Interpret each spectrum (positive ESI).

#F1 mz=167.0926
major [over 50%]:
125.082 [C5H9N4+ loss of C2H2O]
minor [up to 15%]:
167.092 [C7H11N4O+ (precursor)], 150.102, 126.102, 126.086, 126.066, 124.087 [C6H10N3+ loss of HNCO], 122.071, 111.092, 109.076 [C6H9N2+ loss of CH2N2O], 83.061
Interpretation: C7H11N4O+; most likely C7H10N4O as [M+H]+. No structure assigned. Eluted at 412 s.
Chance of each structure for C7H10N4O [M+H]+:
CC(=O)Nc1nc(C)nc(C)n1 (in silico) 0.06
CC(=O)Nc1nnc(C)c(C)n1 (in silico) 0.05
N-[6-(methylamino)pyrimidin-4-yl]acetamide, CNc1cc(NC(C)=O)ncn1 0.04
none of these 0.85

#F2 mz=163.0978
major [over 50%]:
163.098 [C8H11N4+ (precursor)], 122.071 [C6H8N3+ loss of C2H3N]
moderate [15 to 50%]:
136.087 [C7H10N3+ loss of HCN], 123.079, 95.061 [C5H7N2+ loss of C3H4N2], 83.061 [C4H7N2+ loss of C4H4N2], 82.053, 81.045 [C4H5N2+ loss of C4H6N2]
minor [up to 15%]:
148.087, 146.071 [C8H8N3+ loss of NH3], 140.082, 124.087 [C6H10N3+ loss of C2HN], 123.092, 123.067, 121.076 [C7H9N2+ loss of CH2N2], 121.064, 120.056 [C6H6N3+ loss of C2H5N], 110.072 [C5H8N3+ loss of C3H3N], 107.061 [C6H7N2+ loss of C2H4N2], 105.034, 98.072 [C4H8N3+ loss of C4H3N], 97.076 [C5H9N2+ loss of C3H2N2]
Interpretation: Composition C8H11N4+; not identified further. Eluted at 427 s.

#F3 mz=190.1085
major [over 50%]:
149.082 [C7H9N4+ loss of C2H3N]
moderate [15 to 50%]:
190.108 [C9H12N5+ (precursor)], 148.087 [C8H10N3+ loss of CH2N2], 110.072 [C5H8N3+ loss of C4H4N2], 108.056 [C5H6N3+ loss of C4H6N2], 107.061 [C6H7N2+ loss of C3H5N3]
minor [up to 15%]:
175.098, 173.082 [C9H9N4+ loss of NH3], 163.097 [C8H11N4+ loss of HCN], 151.097 [C7H11N4+ loss of C2HN], 150.102 [C8H12N3+ loss of CN2], 150.089, 134.071 [C7H8N3+ loss of C2H4N2], 133.076 [C8H9N2+ loss of CH3N3], 124.087 [C6H10N3+ loss of C3H2N2], 122.071 [C6H8N3+ loss of C3H4N2], 111.080, 109.076 [C6H9N2+ loss of C3H3N3], 95.061 [C5H7N2+ loss of C4H5N3], 83.061 [C4H7N2+], 81.045 [C4H5N2+], 80.050 [C5H6N+]
Interpretation: Composition C9H12N5+; not identified further. Eluted at 426 s.

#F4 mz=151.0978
major [over 50%]:
151.098 [C7H11N4+ (precursor)], 111.079, 110.072 [C5H8N3+ loss of C2H3N]
moderate [15 to 50%]:
124.087 [C6H10N3+ loss of HCN], 112.088 [C5H10N3+ loss of C2HN], 111.091 [C6H11N2+ loss of CN2], 109.076 [C6H9N2+ loss of CH2N2]
minor [up to 15%]:
136.087, 135.092, 134.071 [C7H8N3+ loss of NH3], 122.071 [C6H8N3+ loss of CH3N], 112.036, 107.061, 97.076 [C5H9N2+ loss of C2H2N2], 95.061 [C5H7N2+ loss of C2H4N2], 94.066, 93.045 [C5H5N2+ loss of C2H6N2], 88.005, 85.077 [C4H9N2+ loss of C3H2N2], 84.056 [C3H6N3+ loss of C4H5N], 83.061 [C4H7N2+ loss of C3H4N2], 82.066 [C5H8N+ loss of C2H3N3]
Interpretation: Composition C7H11N4+; not identified further. Eluted at 429 s.

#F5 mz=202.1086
major [over 50%]:
161.082 [C8H9N4+ loss of C2H3N]
moderate [15 to 50%]:
202.109 [C10H12N5+ (precursor)], 120.056 [C6H6N3+ loss of C4H6N2]
minor [up to 15%]:
187.098, 179.093, 175.098 [C9H11N4+ loss of HCN], 163.098 [C8H11N4+ loss of C2HN], 162.103, 162.088, 162.077 [C7H8N5+ loss of C3H4], 160.086 [C9H10N3+ loss of CH2N2], 136.087 [C7H10N3+ loss of C3H2N2], 135.066 [C6H7N4+ loss of C4H5N], 134.071 [C7H8N3+ loss of C3H4N2], 124.087, 122.072 [C6H8N3+ loss of C4H4N2], 121.064, 119.061, 95.061 [C5H7N2+], 93.045 [C5H5N2+], 81.045, 79.030 [C4H3N2+]
Interpretation: Composition C10H12N5+; not identified further. Eluted at 431 s.

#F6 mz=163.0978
major [over 50%]:
163.098 [C8H11N4+ (precursor)], 122.071 [C6H8N3+ loss of C2H3N]
moderate [15 to 50%]:
136.087 [C7H10N3+ loss of HCN], 123.079, 95.061 [C5H7N2+ loss of C3H4N2], 83.061 [C4H7N2+ loss of C4H4N2], 82.053, 81.045 [C4H5N2+ loss of C4H6N2]
minor [up to 15%]:
148.087, 146.071 [C8H8N3+ loss of NH3], 140.082, 124.087 [C6H10N3+ loss of C2HN], 123.092, 123.067, 121.076 [C7H9N2+ loss of CH2N2], 121.064, 120.056 [C6H6N3+ loss of C2H5N], 113.964, 107.061 [C6H7N2+ loss of C2H4N2], 105.034, 98.072 [C4H8N3+ loss of C4H3N], 97.076 [C5H9N2+ loss of C3H2N2]
Interpretation: Composition C8H11N4+; not identified further. Eluted at 433 s.

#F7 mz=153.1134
major [over 50%]:
153.113 [C7H13N4+ (precursor)], 112.087 [C5H10N3+ loss of C2H3N]
moderate [15 to 50%]:
136.087 [C7H10N3+ loss of NH3], 111.092 [C6H11N2+ loss of CH2N2], 111.080, 110.072 [C5H8N3+ loss of C2H5N], 95.061 [C5H7N2+ loss of C2H6N2]
minor [up to 15%]:
138.103, 137.107, 126.103, 114.103 [C5H12N3+ loss of C2HN], 113.108, 113.090, 113.071, 112.036, 111.067, 109.076 [C6H9N2+ loss of CH4N2], 97.076 [C5H9N2+ loss of C2H4N2], 96.081, 94.066, 85.077 [C4H9N2+ loss of C3H4N2], 83.061 [C4H7N2+ loss of C3H6N2]
Interpretation: Composition C7H13N4+; not identified further. Eluted at 417 s.

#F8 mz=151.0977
major [over 50%]:
151.098 [C7H11N4+ (precursor)], 111.080, 110.072 [C5H8N3+ loss of C2H3N]
moderate [15 to 50%]:
124.087 [C6H10N3+ loss of HCN], 112.088 [C5H10N3+ loss of C2HN], 111.091 [C6H11N2+ loss of CN2], 109.076 [C6H9N2+ loss of CH2N2]
minor [up to 15%]:
136.087, 135.092, 134.071 [C7H8N3+ loss of NH3], 122.071 [C6H8N3+ loss of CH3N], 107.061 [C6H7N2+ loss of CH4N2], 97.076 [C5H9N2+ loss of C2H2N2], 97.010, 95.061 [C5H7N2+ loss of C2H4N2], 94.066, 93.045 [C5H5N2+ loss of C2H6N2], 88.005, 85.077 [C4H9N2+ loss of C3H2N2], 84.056 [C3H6N3+ loss of C4H5N], 83.061 [C4H7N2+ loss of C3H4N2], 82.066 [C5H8N+ loss of C2H3N3]
Interpretation: Composition C7H11N4+; not identified further. Eluted at 410 s.

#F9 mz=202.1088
major [over 50%]:
161.082 [C8H9N4+ loss of C2H3N]
moderate [15 to 50%]:
202.109 [C10H12N5+ (precursor)], 120.056 [C6H6N3+ loss of C4H6N2]
minor [up to 15%]:
187.098, 179.093, 175.098 [C9H11N4+ loss of HCN], 163.098 [C8H11N4+ loss of C2HN], 162.087, 162.077, 160.087, 136.087 [C7H10N3+ loss of C3H2N2], 135.066, 134.071 [C7H8N3+ loss of C3H4N2], 124.087, 122.072 [C6H8N3+ loss of C4H4N2], 121.065, 119.061, 107.061, 95.061, 93.045 [C5H5N2+], 81.045, 79.030 [C4H3N2+]
Interpretation: Composition C10H12N5+; not identified further. Eluted at 413 s.

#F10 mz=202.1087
major [over 50%]:
161.082 [C8H9N4+ loss of C2H3N]
moderate [15 to 50%]:
202.109 [C10H12N5+ (precursor)], 120.056 [C6H6N3+ loss of C4H6N2]
minor [up to 15%]:
179.093, 175.098 [C9H11N4+ loss of HCN], 163.098 [C8H11N4+ loss of C2HN], 162.103, 162.088, 162.077, 160.087, 137.082, 136.087 [C7H10N3+ loss of C3H2N2], 135.067 [C6H7N4+ loss of C4H5N], 134.071 [C7H8N3+ loss of C3H4N2], 124.087, 122.072 [C6H8N3+ loss of C4H4N2], 121.064, 119.060, 95.061 [C5H7N2+], 93.045 [C5H5N2+], 81.045, 79.030 [C4H3N2+]
Interpretation: Composition C10H12N5+; not identified further. Eluted at 419 s.

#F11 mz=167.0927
major [over 50%]:
125.082 [C5H9N4+ loss of C2H2O]
moderate [15 to 50%]:
124.087 [C6H10N3+ loss of HNCO]
minor [up to 15%]:
167.092 [C7H11N4O+ (precursor)], 150.102, 126.102, 126.086, 126.066, 122.071, 111.092, 110.072, 109.076 [C6H9N2+ loss of CH2N2O], 97.076, 83.061
Interpretation: C7H11N4O+; most likely C7H10N4O as [M+H]+. No structure assigned. Likely class: Organonitrogen compounds. Eluted at 430 s.
Chance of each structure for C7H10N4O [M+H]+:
CC(=O)Nc1nc(C)nc(C)n1 (in silico) 0.06
CC(=O)Nc1nnc(C)c(C)n1 (in silico) 0.05
N-[6-(methylamino)pyrimidin-4-yl]acetamide, CNc1cc(NC(C)=O)ncn1 0.04
none of these 0.85

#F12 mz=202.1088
major [over 50%]:
161.082 [C8H9N4+ loss of C2H3N]
moderate [15 to 50%]:
202.109 [C10H12N5+ (precursor)], 120.056 [C6H6N3+ loss of C4H6N2]
minor [up to 15%]:
187.098, 179.093, 175.098 [C9H11N4+ loss of HCN], 163.098 [C8H11N4+ loss of C2HN], 162.103, 162.087, 162.077, 136.087 [C7H10N3+ loss of C3H2N2], 135.066 [C6H7N4+ loss of C4H5N], 134.071 [C7H8N3+ loss of C3H4N2], 124.087, 122.072 [C6H8N3+ loss of C4H4N2], 121.064, 119.061, 107.061, 95.061, 93.045 [C5H5N2+], 83.061, 79.030 [C4H3N2+]
Interpretation: Composition C10H12N5+; not identified further. Eluted at 425 s.

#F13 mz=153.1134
major [over 50%]:
112.087 [C5H10N3+ loss of C2H3N]
moderate [15 to 50%]:
153.113 [C7H13N4+ (precursor)], 136.087 [C7H10N3+ loss of NH3], 111.092 [C6H11N2+ loss of CH2N2], 111.080, 110.072 [C5H8N3+ loss of C2H5N], 95.061 [C5H7N2+ loss of C2H6N2]
minor [up to 15%]:
138.103, 137.107, 126.103, 114.103 [C5H12N3+ loss of C2HN], 113.091, 113.083, 113.071, 112.036, 109.076 [C6H9N2+ loss of CH4N2], 97.077 [C5H9N2+ loss of C2H4N2], 96.081, 94.066, 89.002, 85.077 [C4H9N2+ loss of C3H4N2], 83.061 [C4H7N2+ loss of C3H6N2]
Interpretation: Composition C7H13N4+; not identified further. Eluted at 409 s.

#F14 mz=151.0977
major [over 50%]:
151.098 [C7H11N4+ (precursor)], 111.079, 110.072 [C5H8N3+ loss of C2H3N]
moderate [15 to 50%]:
124.087 [C6H10N3+ loss of HCN], 112.088 [C5H10N3+ loss of C2HN], 111.091 [C6H11N2+ loss of CN2], 109.076 [C6H9N2+ loss of CH2N2]
minor [up to 15%]:
136.087, 135.092, 134.071 [C7H8N3+ loss of NH3], 122.071 [C6H8N3+ loss of CH3N], 112.036, 107.061, 97.076 [C5H9N2+ loss of C2H2N2], 95.061 [C5H7N2+ loss of C2H4N2], 93.045, 88.005, 87.004, 85.077 [C4H9N2+ loss of C3H2N2], 84.056 [C3H6N3+ loss of C4H5N], 83.061 [C4H7N2+ loss of C3H4N2], 82.066 [C5H8N+ loss of C2H3N3]
Interpretation: Composition C7H11N4+; not identified further. Eluted at 435 s.

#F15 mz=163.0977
major [over 50%]:
163.098 [C8H11N4+ (precursor)], 122.071 [C6H8N3+ loss of C2H3N]
moderate [15 to 50%]:
136.087 [C7H10N3+ loss of HCN], 123.079, 83.061 [C4H7N2+ loss of C4H4N2], 82.053, 81.045 [C4H5N2+ loss of C4H6N2]
minor [up to 15%]:
148.087, 146.071 [C8H8N3+ loss of NH3], 140.082, 124.087 [C6H10N3+ loss of C2HN], 123.092, 123.067, 121.076 [C7H9N2+ loss of CH2N2], 121.064, 120.056 [C6H6N3+ loss of C2H5N], 109.076 [C6H9N2+ loss of C2H2N2], 107.061 [C6H7N2+ loss of C2H4N2], 105.034, 98.072 [C4H8N3+ loss of C4H3N], 97.076 [C5H9N2+ loss of C3H2N2], 95.061 [C5H7N2+ loss of C3H4N2]
Interpretation: Composition C8H11N4+; not identified further. Eluted at 421 s.

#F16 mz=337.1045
major [over 50%]:
337.104 [C18H18NaO5+ (precursor)]
minor [up to 15%]:
267.042, 203.066, 189.859, 149.135, 149.083, 136.088 [C9H12O+•], 135.005 [C5H4NaO3+], 125.025, 123.118, 110.073, 97.102 [C7H13+], 90.978, 81.071
Interpretation: Composition C18H18NaO5+; not identified further. Eluted at 432 s.

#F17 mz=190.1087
major [over 50%]:
149.082 [C7H9N4+ loss of C2H3N]
moderate [15 to 50%]:
190.109 [C9H12N5+ (precursor)], 148.087 [C8H10N3+ loss of CH2N2], 110.072 [C5H8N3+ loss of C4H4N2], 107.061 [C6H7N2+ loss of C3H5N3]
minor [up to 15%]:
175.098, 173.082 [C9H9N4+ loss of NH3], 167.007, 163.098 [C8H11N4+ loss of HCN], 151.098 [C7H11N4+ loss of C2HN], 150.103 [C8H12N3+ loss of CN2], 150.089, 134.071 [C7H8N3+ loss of C2H4N2], 133.076 [C8H9N2+ loss of CH3N3], 124.087 [C6H10N3+ loss of C3H2N2], 122.071 [C6H8N3+ loss of C3H4N2], 111.079, 109.076 [C6H9N2+ loss of C3H3N3], 108.056 [C5H6N3+ loss of C4H6N2], 95.061 [C5H7N2+ loss of C4H5N3], 81.045 [C4H5N2+], 80.050 [C5H6N+]
Interpretation: Composition C9H12N5+; not identified further. Eluted at 414 s.

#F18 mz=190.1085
major [over 50%]:
149.082 [C7H9N4+ loss of C2H3N]
moderate [15 to 50%]:
190.109 [C9H12N5+ (precursor)], 148.087 [C8H10N3+ loss of CH2N2], 124.087 [C6H10N3+ loss of C3H2N2], 110.072 [C5H8N3+ loss of C4H4N2], 108.056 [C5H6N3+ loss of C4H6N2], 107.061 [C6H7N2+ loss of C3H5N3]
minor [up to 15%]:
175.098, 173.082 [C9H9N4+ loss of NH3], 167.006, 163.097 [C8H11N4+ loss of HCN], 151.097 [C7H11N4+ loss of C2HN], 150.102 [C8H12N3+ loss of CN2], 150.089 [C7H10N4+•], 134.071 [C7H8N3+ loss of C2H4N2], 122.071 [C6H8N3+ loss of C3H4N2], 111.079, 109.076 [C6H9N2+ loss of C3H3N3], 95.061 [C5H7N2+ loss of C4H5N3], 83.061 [C4H7N2+], 81.045 [C4H5N2+], 80.050 [C5H6N+]
Interpretation: Composition C9H12N5+; not identified further. Eluted at 420 s.

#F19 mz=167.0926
major [over 50%]:
125.082 [C5H9N4+ loss of C2H2O]
moderate [15 to 50%]:
124.087 [C6H10N3+ loss of HNCO]
minor [up to 15%]:
167.092 [C7H11N4O+ (precursor)], 150.102, 126.102, 126.086, 122.071, 111.092, 109.076 [C6H9N2+ loss of CH2N2O], 97.076, 83.061
Interpretation: C7H11N4O+; most likely C7H10N4O as [M+H]+. No structure assigned. Eluted at 418 s.
Chance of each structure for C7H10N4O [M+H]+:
CC(=O)Nc1nc(C)nc(C)n1 (in silico) 0.06
CC(=O)Nc1nnc(C)c(C)n1 (in silico) 0.05
N-[6-(methylamino)pyrimidin-4-yl]acetamide, CNc1cc(NC(C)=O)ncn1 0.04
none of these 0.85

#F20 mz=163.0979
major [over 50%]:
163.098 [C8H11N4+ (precursor)], 122.072 [C6H8N3+ loss of C2H3N]
moderate [15 to 50%]:
136.087 [C7H10N3+ loss of HCN], 123.079, 95.061 [C5H7N2+ loss of C3H4N2], 83.061 [C4H7N2+ loss of C4H4N2], 82.053, 81.045 [C4H5N2+ loss of C4H6N2]
minor [up to 15%]:
148.087, 146.071 [C8H8N3+ loss of NH3], 140.082, 124.088 [C6H10N3+ loss of C2HN], 123.092, 123.067, 121.076 [C7H9N2+ loss of CH2N2], 121.064, 120.056 [C6H6N3+ loss of C2H5N], 109.076 [C6H9N2+ loss of C2H2N2], 107.061 [C6H7N2+ loss of C2H4N2], 105.034, 98.072 [C4H8N3+ loss of C4H3N], 97.076 [C5H9N2+ loss of C3H2N2]
Interpretation: Composition C8H11N4+; not identified further. Eluted at 415 s.

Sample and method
Listed for the study as a whole: Homo sapiens, environmental samples
Instrument: Orbitrap (Q-Exactive)
Study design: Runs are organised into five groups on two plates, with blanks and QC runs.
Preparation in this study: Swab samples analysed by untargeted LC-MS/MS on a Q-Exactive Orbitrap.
Material: swab
MassIVE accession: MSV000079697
